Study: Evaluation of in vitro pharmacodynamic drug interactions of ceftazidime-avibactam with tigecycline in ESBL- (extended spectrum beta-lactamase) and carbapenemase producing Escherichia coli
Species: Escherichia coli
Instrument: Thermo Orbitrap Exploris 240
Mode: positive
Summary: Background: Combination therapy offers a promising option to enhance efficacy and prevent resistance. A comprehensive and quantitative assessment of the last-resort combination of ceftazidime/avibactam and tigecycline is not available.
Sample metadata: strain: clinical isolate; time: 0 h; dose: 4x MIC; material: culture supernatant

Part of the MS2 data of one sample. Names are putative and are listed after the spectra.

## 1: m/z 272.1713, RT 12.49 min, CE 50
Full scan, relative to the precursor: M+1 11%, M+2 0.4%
70.0650 999 C4H8N+
175.1188 442 C6H15N4O2+ (C5H7NO lost)
272.1717 221 C11H22N5O3+ (precursor)
60.0555 115
116.0705 90 C5H10NO2+
158.0925 67 C6H12N3O2+
255.1449 55 C11H19N4O3+ (NH3 lost)
140.0817 53 C6H10N3O+
112.0868 44 C5H10N3+
130.0977 44 C5H12N3O+
## 2: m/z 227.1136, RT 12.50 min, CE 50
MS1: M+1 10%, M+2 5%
110.0711 999 C5H8N3+
83.0603 109 C4H7N2+
93.0447 77 C5H5N2+
## 3: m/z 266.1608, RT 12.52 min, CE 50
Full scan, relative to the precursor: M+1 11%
110.0711 999 C5H8N3+
84.0806 312 C5H10N+
249.1345 268 C12H17N4O2+ (NH3 lost)
129.1022 141 C6H13N2O+
83.0603 85 C4H7N2+
266.1612 82 C12H20N5O2+ (precursor)
82.0524 76
176.1181 67 C10H14N3+ (C2H6N2O2 lost)
221.1396 52
93.0447 45 C5H5N2+
248.1505 41 C12H18N5O+ (H2O lost)
81.0446 41 C4H5N2+
## 4: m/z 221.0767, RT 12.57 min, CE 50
60.0443 999 C2H6NO+
134.0447 89 C4H8NO4+ (C3H5NO2 lost)
74.0238 58 C2H4NO2+
113.8393 55
88.0392 55 C3H6NO2+
107.9057 51
79.9443 51
## 5: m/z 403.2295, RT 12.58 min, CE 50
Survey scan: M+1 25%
70.0650 999 C4H8N+
84.0806 326 C5H10N+
403.2300 251 C16H31N6O6+ (precursor)
112.0871 176 C5H10N3+
86.0965 166 C5H12N+
72.0807 163 C4H10N+
211.1553 153 C10H19N4O+
60.0556 132
175.1189 132 C6H15N4O2+
386.2049 106
110.0967 102 C7H12N+
71.0489 88 C4H7O+
115.0871 74 C5H11N2O+
140.0825 59 C6H10N3O+
58.0652 57 C3H8N+
157.1087 57 C6H13N4O+
273.1205 46
257.1608 46 C11H21N4O3+

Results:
1 (272.1713): C11H22N5O3+; most likely C11H21N5O3 as [M+H]+. No structure assigned. Likely class: Carboxylic acids and derivatives. (p = 0.98).
Possible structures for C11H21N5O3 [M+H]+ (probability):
  0.40 NC(N)=NCCCC(N)C(=O)N1CCCC1C(=O)O
  0.07 Prolylarginine, N=C(N)NCCCC(NC(=O)C1CCCN1)C(=O)O
  0.53 none of these
2 (227.1136): C9H15N4O3+; most likely C9H14N4O3 as [M+H]+. No structure assigned. Likely class: Carboxylic acids and derivatives.
Possible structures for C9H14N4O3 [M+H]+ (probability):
  0.12 CC(NC(=O)C(N)Cc1cnc[nH]1)C(=O)O
  0.03 Alanylhistidine, CC(N)C(=O)NC(Cc1cnc[nH]1)C(=O)O
  0.85 none of these
3 (266.1608): Ion formula C12H20N5O2+; adduct and structure open. (p = 0.95)
4 (221.0767): C7H13N2O6+; most likely C7H12N2O6 as [M+H]+. No structure assigned. (p = 1.00).
Possible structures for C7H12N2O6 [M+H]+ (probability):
  0.48 H-ser-asp-oh, NC(CO)C(=O)NC(CC(=O)O)C(=O)O
  0.52 none of these
5 (403.2295): C16H31N6O6+; most likely C16H30N6O6 as [M+H]+. No structure assigned. (p = 0.97)
